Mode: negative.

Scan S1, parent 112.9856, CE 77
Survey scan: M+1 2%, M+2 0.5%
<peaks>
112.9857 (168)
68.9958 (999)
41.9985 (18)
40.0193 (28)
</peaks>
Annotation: Composition C2F3O2-; not identified further. Likely class: Carboxylic acids and derivatives. Possibly formed in the source. Observed at 11.7 min.
Annotated peaks: m/z 68.9958 CF3- (loss of CO2); m/z 112.9857 precursor

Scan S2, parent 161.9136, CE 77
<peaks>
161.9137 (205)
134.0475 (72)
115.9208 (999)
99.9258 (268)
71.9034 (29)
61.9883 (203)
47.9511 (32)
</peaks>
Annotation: No confident match or formula. Observed at 11.6 min.

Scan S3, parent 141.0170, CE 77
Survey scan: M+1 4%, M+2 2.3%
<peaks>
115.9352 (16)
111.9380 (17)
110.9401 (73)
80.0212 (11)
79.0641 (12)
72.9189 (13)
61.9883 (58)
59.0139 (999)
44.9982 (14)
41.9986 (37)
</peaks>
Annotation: Composition C4H6NaO4-; not identified further. This ion alone may not settle the call. Observed at 11.6 min.
Annotated peaks: m/z 59.0139 C2H3O2- (loss of C2H3NaO2)

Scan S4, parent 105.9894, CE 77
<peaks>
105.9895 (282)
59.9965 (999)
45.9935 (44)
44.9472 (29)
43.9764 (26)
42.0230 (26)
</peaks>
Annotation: No annotation. Observed at 11.7 min.

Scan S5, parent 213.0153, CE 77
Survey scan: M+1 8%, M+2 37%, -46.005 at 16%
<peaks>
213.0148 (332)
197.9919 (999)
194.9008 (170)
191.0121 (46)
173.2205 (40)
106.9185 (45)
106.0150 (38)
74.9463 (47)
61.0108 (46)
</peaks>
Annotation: Composition C7H5N2O6-; not identified further. Likely class: Phenols. Observed at 11.6 min.

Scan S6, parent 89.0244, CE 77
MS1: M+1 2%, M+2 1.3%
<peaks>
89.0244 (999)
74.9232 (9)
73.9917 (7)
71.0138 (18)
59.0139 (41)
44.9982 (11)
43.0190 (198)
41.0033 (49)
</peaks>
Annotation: Composition C3H5O3-; not identified further. Observed at 11.7 min.
Annotated peaks: m/z 41.0033 C2HO- (loss of CH4O2); m/z 43.0190 C2H3O- (loss of CH2O2); m/z 44.9982 CHO2- (loss of C2H4O); m/z 59.0139 C2H3O2- (loss of CH2O); m/z 71.0138 C3H3O2- (loss of H2O); m/z 89.0244 precursor

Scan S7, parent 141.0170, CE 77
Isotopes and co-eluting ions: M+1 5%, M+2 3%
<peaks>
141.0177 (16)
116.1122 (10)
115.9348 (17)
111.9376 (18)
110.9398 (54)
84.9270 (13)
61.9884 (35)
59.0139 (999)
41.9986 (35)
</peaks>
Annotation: Composition C4H6NaO4-; not identified further. This ion alone may not settle the call. Observed at 11.5 min.
Annotated peaks: m/z 59.0139 C2H3O2- (loss of C2H3NaO2); m/z 141.0177 precursor

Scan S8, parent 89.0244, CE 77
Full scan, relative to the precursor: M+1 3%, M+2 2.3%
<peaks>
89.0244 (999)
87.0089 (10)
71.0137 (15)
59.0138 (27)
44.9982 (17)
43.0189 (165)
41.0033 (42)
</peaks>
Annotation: Composition C3H5O3-; not identified further. Observed at 11.7 min.
Annotated peaks: m/z 41.0033 C2HO- (loss of CH4O2); m/z 43.0189 C2H3O- (loss of CH2O2); m/z 44.9982 CHO2- (loss of C2H4O); m/z 59.0138 C2H3O2- (loss of CH2O); m/z 71.0137 C3H3O2- (loss of H2O); m/z 89.0244 precursor

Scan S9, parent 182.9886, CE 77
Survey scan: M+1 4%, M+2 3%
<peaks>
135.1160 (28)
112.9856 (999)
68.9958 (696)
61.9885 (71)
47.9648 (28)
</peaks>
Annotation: Composition C3HF6O2-; not identified further. Likely class: Organooxygen compounds. Observed at 11.7 min.
Annotated peaks: m/z 68.9958 CF3-; m/z 112.9856 C2F3O2- (loss of CHF3)

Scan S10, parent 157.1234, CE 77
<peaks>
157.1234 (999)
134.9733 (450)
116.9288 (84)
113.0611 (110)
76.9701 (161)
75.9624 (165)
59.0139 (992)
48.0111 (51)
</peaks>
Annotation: C9H17O2-; most likely C9H18O2 as [M-H]-. No structure assigned. Observed at 11.8 min.
Possible structures for C9H18O2 [M-H]- (probability): Heptyl acetate, CCCCCCCOC(C)=O 35%; none of these 65%
Annotated peaks: m/z 59.0139 C2H3O2- (loss of C7H14); m/z 113.0611 C6H9O2- (loss of C3H8); m/z 157.1234 precursor

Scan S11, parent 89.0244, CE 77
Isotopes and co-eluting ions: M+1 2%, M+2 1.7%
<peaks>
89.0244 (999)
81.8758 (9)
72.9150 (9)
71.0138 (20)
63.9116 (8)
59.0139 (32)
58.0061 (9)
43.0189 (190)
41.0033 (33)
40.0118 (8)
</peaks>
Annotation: Composition C3H5O3-; not identified further. Observed at 11.6 min.
Annotated peaks: m/z 41.0033 C2HO- (loss of CH4O2); m/z 43.0189 C2H3O- (loss of CH2O2); m/z 59.0139 C2H3O2- (loss of CH2O); m/z 71.0138 C3H3O2- (loss of H2O); m/z 89.0244 precursor

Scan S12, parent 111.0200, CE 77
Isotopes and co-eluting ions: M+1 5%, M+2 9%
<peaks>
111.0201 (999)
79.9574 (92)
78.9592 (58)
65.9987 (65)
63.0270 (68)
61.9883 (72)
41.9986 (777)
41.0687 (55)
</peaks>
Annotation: C4H3N2O2-; most likely C4H4N2O2 as [M-H]-. No structure assigned. Observed at 11.6 min.
Possible structures for C4H4N2O2 [M-H]- (probability): Uracil, O=c1cc[nH]c(=O)[nH]1 36%; 2-methylideneimidazolidine-4,5-dione, C=C1NC(=O)C(=O)N1 5%; 5-methylimidazole-2,4-dione, CC1=NC(=O)NC1=O 3%; pyrazine-2,5-diol, Oc1cnc(O)cn1 3%; none of these 53%
Annotated peaks: m/z 41.9986 CNO- (loss of C3H3NO); m/z 65.9987 C3NO- (loss of CH3NO); m/z 111.0201 precursor

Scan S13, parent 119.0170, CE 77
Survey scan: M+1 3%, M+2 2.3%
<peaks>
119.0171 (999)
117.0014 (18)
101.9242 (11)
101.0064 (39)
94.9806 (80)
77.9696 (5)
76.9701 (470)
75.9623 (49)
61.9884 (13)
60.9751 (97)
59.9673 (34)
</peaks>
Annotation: Best ion formula, uncertain: C4H7O2S-. Likely class: Sulfonyls. Observed at 11.7 min.
Annotated peaks: m/z 60.9751 CHOS- (loss of C3H6O); m/z 76.9701 CHO2S- (loss of C3H6); m/z 101.0064 C4H5OS- (loss of H2O); m/z 119.0171 precursor

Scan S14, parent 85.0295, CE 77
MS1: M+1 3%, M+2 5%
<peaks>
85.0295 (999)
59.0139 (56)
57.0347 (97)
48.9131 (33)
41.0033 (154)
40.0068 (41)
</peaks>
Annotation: C4H5O2-; most likely C4H6O2 as [M-H]-. No structure assigned. Observed at 11.7 min.
Possible structures for C4H6O2 [M-H]- (probability): Methacrylic acid, C=C(C)C(=O)O 29%; But-3-enoic acid, C=CCC(=O)O 8%; buta-1,3-diene-2,3-diol, C=C(O)C(=C)O 8%; Vinyl acetate, C=COC(C)=O 4%; none of these 51%
Annotated peaks: m/z 41.0033 C2HO- (loss of C2H4O); m/z 57.0347 C3H5O- (loss of CO); m/z 59.0139 C2H3O2- (loss of C2H2); m/z 85.0295 precursor

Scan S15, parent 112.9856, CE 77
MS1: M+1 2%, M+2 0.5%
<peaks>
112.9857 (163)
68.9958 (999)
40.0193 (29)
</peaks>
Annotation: Composition C2F3O2-; not identified further. Likely class: Carboxylic acids and derivatives. Possibly formed in the source. Observed at 11.5 min.
Annotated peaks: m/z 68.9958 CF3- (loss of CO2); m/z 112.9857 precursor

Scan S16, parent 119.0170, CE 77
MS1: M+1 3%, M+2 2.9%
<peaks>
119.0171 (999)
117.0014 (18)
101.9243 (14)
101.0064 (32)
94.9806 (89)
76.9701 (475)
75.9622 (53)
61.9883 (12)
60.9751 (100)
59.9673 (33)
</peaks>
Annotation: Best ion formula, uncertain: C4H7O2S-. Likely class: Sulfonyls. Observed at 11.6 min.
Annotated peaks: m/z 60.9751 CHOS- (loss of C3H6O); m/z 76.9701 CHO2S- (loss of C3H6); m/z 101.0064 C4H5OS- (loss of H2O); m/z 119.0171 precursor

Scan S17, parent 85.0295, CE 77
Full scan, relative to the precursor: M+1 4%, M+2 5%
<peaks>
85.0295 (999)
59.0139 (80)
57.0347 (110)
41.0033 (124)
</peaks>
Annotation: C4H5O2-; most likely C4H6O2 as [M-H]-. No structure assigned. Observed at 11.5 min.
Possible structures for C4H6O2 [M-H]- (probability): Methacrylic acid, C=C(C)C(=O)O 29%; But-3-enoic acid, C=CCC(=O)O 8%; buta-1,3-diene-2,3-diol, C=C(O)C(=C)O 8%; Vinyl acetate, C=COC(C)=O 4%; none of these 51%
Annotated peaks: m/z 41.0033 C2HO- (loss of C2H4O); m/z 57.0347 C3H5O- (loss of CO); m/z 59.0139 C2H3O2- (loss of C2H2); m/z 85.0295 precursor

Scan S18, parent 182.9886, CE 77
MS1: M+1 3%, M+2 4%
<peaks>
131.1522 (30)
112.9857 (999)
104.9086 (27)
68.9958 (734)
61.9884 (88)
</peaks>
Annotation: Composition C3HF6O2-; not identified further. Likely class: Organooxygen compounds. Observed at 11.5 min.
Annotated peaks: m/z 68.9958 CF3-; m/z 112.9857 C2F3O2- (loss of CHF3)

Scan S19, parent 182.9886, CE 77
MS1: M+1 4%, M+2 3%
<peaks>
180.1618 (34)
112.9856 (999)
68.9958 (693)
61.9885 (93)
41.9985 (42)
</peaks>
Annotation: Composition C3HF6O2-; not identified further. Likely class: Organooxygen compounds. Observed at 11.6 min.
Annotated peaks: m/z 68.9958 CF3-; m/z 112.9856 C2F3O2- (loss of CHF3)

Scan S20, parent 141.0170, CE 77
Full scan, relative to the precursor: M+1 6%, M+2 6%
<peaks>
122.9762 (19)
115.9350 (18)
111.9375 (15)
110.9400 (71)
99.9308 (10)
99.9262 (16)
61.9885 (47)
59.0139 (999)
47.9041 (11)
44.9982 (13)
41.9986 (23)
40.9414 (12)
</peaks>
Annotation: Composition C4H6NaO4-; not identified further. This ion alone may not settle the call. Observed at 11.7 min.
Annotated peaks: m/z 59.0139 C2H3O2- (loss of C2H3NaO2)

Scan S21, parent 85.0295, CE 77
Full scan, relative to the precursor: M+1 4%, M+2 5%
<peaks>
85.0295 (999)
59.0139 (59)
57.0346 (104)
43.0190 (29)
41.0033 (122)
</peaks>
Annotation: Composition C4H5O2-; not identified further. Observed at 11.6 min.
Annotated peaks: m/z 41.0033 C2HO- (loss of C2H4O); m/z 43.0190 C2H3O- (loss of C2H2O); m/z 57.0346 C3H5O- (loss of CO); m/z 59.0139 C2H3O2- (loss of C2H2); m/z 85.0295 precursor

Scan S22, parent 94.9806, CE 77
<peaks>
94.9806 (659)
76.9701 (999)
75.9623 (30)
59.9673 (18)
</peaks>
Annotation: Composition CH3O3S-; not identified further. Possibly formed in the source. Observed at 11.6 min.
Annotated peaks: m/z 76.9701 CHO2S- (loss of H2O); m/z 94.9806 precursor

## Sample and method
Source: Mus musculus
Acquired on: Thermo orbitrap exploris 240
This injection: treatment: 13C-labelled BCAA (Leu, Ile, Val) tracer; time: 2 h; material: differentiated brown adipocytes; genotype: MBC knockout; chromatography: HILIC; ACQUITY UPLC BEH Amide (100 × 2.1mm, 1.7um); Cell
Title: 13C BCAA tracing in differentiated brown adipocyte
